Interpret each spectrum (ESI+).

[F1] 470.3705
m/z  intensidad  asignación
57.0708  10  C4H9+
74.0971  100  C4H12N+
96.0818  9  C6H10N+
113.1084  5  C6H13N2+
114.0916  50  C6H12NO+
131.1187  6  C6H15N2O+
209.1654  20  C12H21N2O+
217.9142  13
227.1754  22  C12H23N2O2+
228.1588  6
244.2030  13  C12H26N3O2+
303.3268  8
322.2499  7  C18H32N3O2+ (C6H16N2O2 lost)
340.2586  5
355.1241  4
357.2867  17  C18H37N4O3+ (C6H11NO lost)
406.1109  5
452.3593  8
453.3446  6  C24H45N4O4+ (NH3 lost)
470.3708  63  precursor
Identity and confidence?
C24H48N5O4+; most likely C24H47N5O4 as [M+H]+. No structure assigned. Estimated probability 0.82. Retention 146 s.
Structure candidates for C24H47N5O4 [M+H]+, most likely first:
NCCCCCC(=O)NCCCCCC(=O)NCCCCCC(=O)NCCCCCC(N)=O (in silico) 0.15
other 0.85

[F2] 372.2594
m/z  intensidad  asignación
74.0971  29
89.0602  100  C4H9O2+
133.0861  59  C6H13O3+
177.1120  15  C8H17O4+ (C8H21NO4 lost)
327.2021  12  C14H31O8+ (C2H7N lost)
Identity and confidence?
Composition C16H38NO8+; not identified further. Likely class: Organooxygen compounds. Estimated probability 0.99. Retention 151 s.

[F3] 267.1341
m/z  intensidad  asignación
59.0498  52  C3H7O+
89.0602  31  C4H9O2+ (C9H10N2O2 lost)
91.0548  10  C7H7+ (C6H12N2O4 lost)
93.0703  11  C7H9+ (C6H10N2O4 lost)
105.0702  12  C8H9+ (C5H10N2O4 lost)
107.0860  11  C8H11+ (C5H8N2O4 lost)
117.0550  100  C5H9O3+ (C8H10N2O lost)
119.0861  17  C9H11+ (C4H8N2O4 lost)
121.0651  8  C8H9O+ (C5H10N2O3 lost)
133.0648  10  C9H9O+ (C4H10N2O3 lost)
133.0859  10  C6H13O3+ (C7H6N2O lost)
133.1016  11  C10H13+ (C3H6N2O4 lost)
135.0808  12  C9H11O+ (C4H8N2O3 lost)
135.1174  8  C10H15+ (C3H4N2O4 lost)
138.0917  13  C8H12NO+ (C5H7NO3 lost)
147.0798  21
149.0960  11  C10H13O+ (C3H6N2O3 lost)
151.0750  10  C9H11O2+ (C4H8N2O2 lost)
161.0599  14  C10H9O2+ (C3H10N2O2 lost)
161.0965  14  C11H13O+ (C2H6N2O3 lost)
163.0749  8
175.0759  19  C11H11O2+ (C2H8N2O2 lost)
177.0916  13  C11H13O2+ (C2H6N2O2 lost)
178.1232  9  C11H16NO+ (C2H3NO3 lost)
179.0701  9  C10H11O3+ (C3H8N2O lost)
189.0549  9  C11H9O3+ (C2H10N2O lost)
193.0848  10
203.0708  11  C12H11O3+ (CH8N2O lost)
204.1025  15  C12H14NO2+ (CH5NO2 lost)
207.0653  9  C11H11O4+ (C2H8N2 lost)
221.1310  14
222.1129  17  C12H16NO3+ (CH3NO lost)
249.0903  8
249.1237  44  C13H17N2O3+ (H2O lost)
250.1071  14
267.1344  64  precursor
What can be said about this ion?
Ion formula probably C13H19N2O4+. Estimated probability 0.77. Retention 153 s.

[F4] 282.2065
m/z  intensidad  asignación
74.0967  1  C4H12N+
182.1529  2
190.0871  1
192.1031  1
218.0815  1
218.1177  1
218.1426  1
218.1670  1
222.0778  1
222.1493  1  C13H20NO2+ (C3H8O lost)
236.0919  1
236.2011  15  C15H26NO+ (CH2O2 lost)
246.0768  1
264.0872  1
264.1237  1
264.1958  10  C16H26NO2+ (H2O lost)
282.2064  100  precursor
Identity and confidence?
Composition C16H28NO3+; not identified further. Estimated probability 0.99. Retention 157 s.

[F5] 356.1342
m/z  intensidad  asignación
57.0706  11  C4H9+
74.0970  100  C4H12N+
97.0650  4  C6H9O+
107.0853  4  C8H11+
110.0600  5  C6H8NO+
124.0758  5  C7H10NO+
139.0769  4
147.0802  7  C10H11O+
151.0760  4  C9H11O2+
152.0705  5  C8H10NO2+
157.1003  4
159.0805  5  C11H11O+ (C5H11NO7 lost)
164.0708  4  C9H10NO2+ (C7H12O6 lost)
174.0910  5  C11H12NO+ (C5H10O7 lost)
175.0760  5  C11H11O2+ (C5H11NO6 lost)
185.0957  4
189.0910  6  C12H13O2+ (C4H9NO6 lost)
190.0886  5
231.1015  6  C14H15O3+ (C2H7NO5 lost)
232.0967  9  C13H14NO3+ (C3H8O5 lost)
246.1146  5
247.0983  4  C14H15O4+ (C2H7NO4 lost)
250.1072  5
264.0881  6  C13H14NO5+ (C3H8O3 lost)
264.1236  5  C14H18NO4+ (C2H4O4 lost)
274.1091  5  C15H16NO4+ (CH6O4 lost)
278.1028  6  C14H16NO5+ (C2H6O3 lost)
292.1191  9  C15H18NO5+ (CH2O2 + H2O lost)
293.1015  6
309.6865  4
310.1280  6
320.1137  6  C16H18NO6+ (2 H2O lost)
321.1388  4
338.0826  5
338.1240  12  C16H20NO7+ (H2O lost)
356.1354  11  precursor
What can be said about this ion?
Composition C16H22NO8+; not identified further. Estimated probability 0.98. Retention 165 s.

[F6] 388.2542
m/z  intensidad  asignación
74.0971  15
89.0602  100  C4H9O2+ from *CCOCCO
133.0861  45  C6H13O3+ from *CCOCCOCCO
177.1122  10  C8H17O4+ from *CCOCCOCCOCCO
Identity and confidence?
Octaethylene glycol, OCCOCCOCCOCCOCCOCCOCCOCCO; C16H34O9, [M+NH4]+. No standard was run. Likely class: Organooxygen compounds. Estimated probability 0.91. Retention 171 s.
Structure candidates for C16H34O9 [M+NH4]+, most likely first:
Octaethylene glycol, OCCOCCOCCOCCOCCOCCOCCOCCO 0.91
other 0.09

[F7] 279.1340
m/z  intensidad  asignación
86.0606  5  C4H8NO+ (C10H11NO3 lost)
93.0702  4  C7H9+ (C7H10N2O4 lost)
105.0704  6  C8H9+ (C6H10N2O4 lost)
114.0918  8  C6H12NO+ (C8H7NO3 lost)
119.0858  5  C9H11+ (C5H8N2O4 lost)
120.0812  7  C8H10N+ (C6H9NO4 lost)
121.0650  4  C8H9O+ (C6H10N2O3 lost)
124.0758  6  C7H10NO+ (C7H9NO3 lost)
131.0858  6  C10H11+ (C4H8N2O4 lost)
133.1017  6  C10H13+ (C4H6N2O4 lost)
135.0811  4  C9H11O+ (C5H8N2O3 lost)
143.0853  4  C11H11+ (C3H8N2O4 lost)
145.1009  8  C11H13+ (C3H6N2O4 lost)
147.0810  4  C10H11O+ (C4H8N2O3 lost)
159.0805  7  C11H11O+ (C3H8N2O3 lost)
159.1170  5  C12H15+ (C2H4N2O4 lost)
161.0963  6  C11H13O+ (C3H6N2O3 lost)
163.0758  5  C10H11O2+ (C4H8N2O2 lost)
173.0960  8  C12H13O+ (C2H6N2O3 lost)
187.0757  8  C12H11O2+ (C2H8N2O2 lost)
187.1122  6  C13H15O+ (CH4N2O3 lost)
189.0917  7  C12H13O2+ (C2H6N2O2 lost)
190.1230  5  C12H16NO+ (C2H3NO3 lost)
191.0701  4  C11H11O3+ (C3H8N2O lost)
191.1064  4
215.0704  4  C13H11O3+ (CH8N2O lost)
215.1079  7
219.1025  6  C13H15O3+ (CH4N2O lost)
233.0819  6  C13H13O4+ (CH6N2 lost)
233.1273  11
234.1125  5  C13H16NO3+ (CH3NO lost)
244.0971  6  C14H14NO3+ (H2O + NH3 lost)
247.1451  5
251.1390  6  C13H19N2O3+ (CO lost)
261.1237  66  C14H17N2O3+ (H2O lost)
279.1342  100  precursor
Which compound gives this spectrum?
Ion formula probably C14H19N2O4+. Estimated probability 0.79. Retention 171 s.

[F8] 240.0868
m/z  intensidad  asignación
134.0602  17  C8H8NO+ (C3H6O4 lost)
162.0551  12  C9H8NO2+ (C2H6O3 lost)
180.0656  10  C9H10NO3+ (C2H4O2 lost)
208.0605  100  C10H10NO4+ (CH4O lost)
222.0761  15  C11H12NO4+ (H2O lost)
240.0864  41  precursor
Which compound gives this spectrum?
C11H14NO5+; most likely C11H13NO5 as [M+H]+. No structure assigned. Estimated probability 0.97. Retention 172 s.

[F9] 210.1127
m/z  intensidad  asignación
71.0498  3  C4H7O+ (C7H9NO2 lost)
80.0501  2  C5H6N+ (C6H10O3 lost)
91.0548  2  C7H7+ (C4H9NO3 lost)
92.0500  3  C6H6N+ (C5H10O3 lost)
96.0447  1  C5H6NO+ (C6H10O2 lost)
105.0703  1  C8H9+ (C3H7NO3 lost)
106.0655  9  C7H8N+ (C4H8O3 lost)
110.0605  3  C6H8NO+ (C5H8O2 lost)
117.0576  4  C8H7N+•
118.0654  18  C8H8N+ (C3H8O3 lost)
119.0732  2  C8H9N+•
122.0602  4  C7H8NO+ (C4H8O2 lost)
126.0552  2  C6H8NO2+ (C5H8O lost)
130.0653  4  C9H8N+ (C2H8O3 lost)
132.0810  9  C9H10N+ (C2H6O3 lost)
133.0886  1
134.0605  2  C8H8NO+ (C3H8O2 lost)
136.0759  8  C8H10NO+ (C3H6O2 lost)
143.0730  1
150.0914  4  C9H12NO+ (C2H4O2 lost)
160.0757  1  C10H10NO+ (CH6O2 lost)
164.1068  1  C10H14NO+ (CH2O2 lost)
178.0864  22  C10H12NO2+ (CH4O lost)
192.1021  5  C11H14NO2+ (H2O lost)
193.1100  1
210.1126  100  precursor
Best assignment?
C11H16NO3+; most likely C11H15NO3 as [M+H]+. No structure assigned. Estimated probability 0.73. Retention 185 s.
Structure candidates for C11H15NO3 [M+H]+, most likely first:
methyl 5-(1-oxidopyridin-1-ium-3-yl)pentanoate, COC(=O)CCCCc1ccc[n+]([O-])c1 0.30
other 0.70

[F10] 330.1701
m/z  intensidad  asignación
74.0971  7  C4H12N+
105.0703  1  C8H9+
133.1012  1  C10H13+ (C9H11NO4 lost)
150.0553  3  C8H8NO2+ (C11H16O2 lost)
164.0709  3  C9H10NO2+ (C10H14O2 lost)
228.1056  1
231.1026  1  C14H15O3+ (C5H9NO lost)
249.1138  1  C14H17O4+ (C5H7N lost)
270.1490  19  C17H20NO2+ (C2H4O2 lost)
284.1328  1
284.1650  3  C18H22NO2+ (CH2O2 lost)
294.1495  3  C19H20NO2+ (2 H2O lost)
295.1187  1
312.1192  2
312.1597  26  C19H22NO3+ (H2O lost)
313.1248  1
330.1701  100  precursor
What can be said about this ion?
Composition C19H24NO4+; not identified further. Estimated probability 1.00. Retention 185 s.

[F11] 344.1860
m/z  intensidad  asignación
74.0972  19  C4H12N+
148.1122  100  C10H14N+ (C10H12O4 lost)
242.1387  7  C12H20NO4+ (C8H6 lost)
243.1013  5
344.1852  74  precursor
Annotation?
Composition C20H26NO4+; not identified further. Estimated probability 1.00. Retention 187 s.

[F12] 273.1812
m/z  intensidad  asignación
58.0660  16  C3H8N+
69.0708  7  C5H9+
83.0498  5  C5H7O+ (C8H18N2O3 lost)
83.0861  45  C6H11+ (C7H14N2O4 lost)
101.0604  20  C5H9O2+ (C8H16N2O2 lost)
105.0705  5  C8H9+ (C5H16N2O4 lost)
118.0866  26  C5H12NO2+ (C8H13NO2 lost)
128.1073  100  C7H14NO+ (C6H11NO3 lost)
131.0858  6  C10H11+ (C3H14N2O4 lost)
143.0853  7  C11H11+ (C2H14N2O4 lost)
155.0855  7  C12H11+ (CH14N2O4 lost)
156.1023  56  C8H14NO2+ (C5H11NO2 lost)
157.1014  11  C12H13+ (CH12N2O4 lost)
168.1383  12  C10H18NO+ (C3H7NO3 lost)
169.1011  5
171.0807  8
171.1171  11
173.0968  7  C12H13O+ (CH12N2O3 lost)
181.1019  7
183.1169  7
185.0596  5
185.0952  13
185.1327  5
189.0910  5
196.1336  70  C11H18NO2+ (C2H7NO2 lost)
199.0757  5
199.1117  17
209.0970  5
213.0912  11
224.1284  63  C12H18NO3+ (CH7NO lost)
227.1070  17
227.1429  5
228.1608  16  C12H22NO3+ (CH3NO lost)
231.1021  5
245.1190  10
256.1548  31  C13H22NO4+ (NH3 lost)
What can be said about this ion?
Ion formula probably C13H25N2O4+. Estimated probability 0.79. Retention 193 s.

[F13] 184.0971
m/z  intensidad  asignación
110.0603  6  C6H8NO+ (C3H6O2 lost)
124.0760  100  C7H10NO+ (C2H4O2 lost)
138.0915  26  C8H12NO+ (CH2O2 lost)
166.0863  22  C9H12NO2+ (H2O lost)
184.0970  42  precursor
Identity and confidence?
C9H14NO3+; most likely C9H13NO3 as [M+H]+. No structure assigned. Estimated probability 0.91. Retention 194 s.
Structure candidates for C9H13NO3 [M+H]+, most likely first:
CC1(C)OC(=O)C2C(=O)NCCC21 0.07
O=C(O)CC12CCCN1C(=O)CC2 (in silico) 0.04
other 0.89

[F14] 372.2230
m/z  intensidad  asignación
57.0706  7  C4H9+
59.0499  32  C3H7O+
74.0971  71
89.0603  42  C4H9O2+
103.0397  5  C4H7O3+
117.0550  100  C5H9O3+
133.0861  20  C6H13O3+
161.0808  5  C7H13O4+
182.1538  6  C11H20NO+ (C4H14O8 lost)
210.1488  22  C12H20NO2+ (C3H14O7 lost)
337.2115  5
372.2186  22
What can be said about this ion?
Composition C15H34NO9+; not identified further. Likely class: Carboxylic acids and derivatives. Estimated probability 0.99. Retention 198 s.

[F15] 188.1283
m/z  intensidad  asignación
58.0659  100  C3H8N+ (C6H10O3 lost)
71.0498  19  C4H7O+ (C5H11NO2 lost)
97.1017  5  C7H13+ (C2H5NO3 lost)
107.0861  6  C8H11+ (CH7NO3 lost)
118.0866  100  C5H12NO2+ (C4H6O lost)
125.0963  6  C8H13O+ (CH5NO2 lost)
128.1072  28  C7H14NO+ (C2H4O2 lost)
135.0808  4  C9H11O+ (2 H2O + NH3 lost)
156.1022  11  C8H14NO2+ (CH4O lost)
167.0557  8
170.1178  13  C9H16NO2+ (H2O lost)
What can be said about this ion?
C9H18NO3+; most likely C9H17NO3 as [M+H]+. No structure assigned. Estimated probability 0.94. Retention 199 s.

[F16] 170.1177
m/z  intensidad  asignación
55.0186  8  C3H3O+ (C6H13NO lost)
55.0550  49  C4H7+ (C5H9NO2 lost)
57.0706  16
67.0549  26  C5H7+ (C4H9NO2 lost)
69.0342  10  C4H5O+ (C5H11NO lost)
69.0705  8  C5H9+ (C4H7NO2 lost)
79.0549  41  C6H7+ (C3H9NO2 lost)
81.0705  16  C6H9+ (C3H7NO2 lost)
83.0861  84  C6H11+ (C3H5NO2 lost)
86.0606  17  C4H8NO+ (C5H8O lost)
91.0546  4  C7H7+ (C2H9NO2 lost)
93.0704  21  C7H9+ (C2H7NO2 lost)
97.1017  100  C7H13+ (C2H3NO2 lost)
100.0762  8
100.1126  14  C6H14N+ (C3H2O2 lost)
107.0860  74  C8H11+ (CH5NO2 lost)
109.1016  10
111.0809  5  C7H11O+ (C2H5NO lost)
117.0701  5
124.1124  42  C8H14N+ (CH2O2 lost)
125.0964  73  C8H13O+ (CH3NO lost)
135.0806  29  C9H11O+ (H2O + NH3 lost)
142.1228  25
152.1071  6
153.0912  12
170.1178  38  precursor
Which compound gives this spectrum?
Level 3: related to the [M+H-H2O]+ ion of Azelaic acid, O=C(O)CCCCCCCC(=O)O, with +HN -O (-0.9840 Da). Ion formula C9H16NO2+. The scaffold is a hypothesis. Retention 199 s.

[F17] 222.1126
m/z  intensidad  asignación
134.0600  5  C8H8NO+ (C4H8O2 lost)
148.0756  4  C9H10NO+ (C3H6O2 lost)
148.1115  6
164.1077  6  C10H14NO+ (C2H2O2 lost)
176.0709  5  C10H10NO2+ (C2H6O lost)
176.1069  14  C11H14NO+ (CH2O2 lost)
177.0913  4  C11H13O2+ (CH3NO lost)
194.1178  100  C11H16NO2+ (CO lost)
204.0665  6
204.1026  5  C12H14NO2+ (H2O lost)
222.1127  84  precursor
Best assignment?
Composition C12H16NO3+; not identified further. Estimated probability 1.00. Retention 200 s.

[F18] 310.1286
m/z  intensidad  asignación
74.0969  9  C4H12N+
138.0915  100  C8H12NO+ (C7H8O5 lost)
155.0341  12  C7H7O4+ (C8H13NO2 lost)
204.1027  5  C12H14NO2+ (C3H6O4 lost)
218.0885  6
218.1182  6  C13H16NO2+ (C2H4O4 lost)
232.0979  4  C13H14NO3+ (C2H6O3 lost)
246.1130  7  C14H16NO3+ (CH2O2 + H2O lost)
250.1070  4
264.1248  7  C14H18NO4+ (CH2O2 lost)
264.1961  5
292.1186  18  C15H18NO5+ (H2O lost)
310.1290  19  precursor
Best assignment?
Composition C15H20NO6+; not identified further. Estimated probability 0.99. Retention 204 s.

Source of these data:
Source given for the study: environmental samples
MS platform: Q Exactive HF
Study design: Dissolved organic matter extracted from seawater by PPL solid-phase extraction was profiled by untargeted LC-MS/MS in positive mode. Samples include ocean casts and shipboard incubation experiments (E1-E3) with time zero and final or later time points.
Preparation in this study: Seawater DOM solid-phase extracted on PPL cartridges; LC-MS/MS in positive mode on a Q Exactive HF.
Sample: setting: ocean cast 43; method: LC-MS/MS positive mode, Q Exactive HF; material: seawater dissolved organic matter; extract: PPL solid-phase extraction
Project: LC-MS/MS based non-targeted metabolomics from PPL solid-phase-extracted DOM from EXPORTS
Keywords: DOM, LC-MS/MS
Accession: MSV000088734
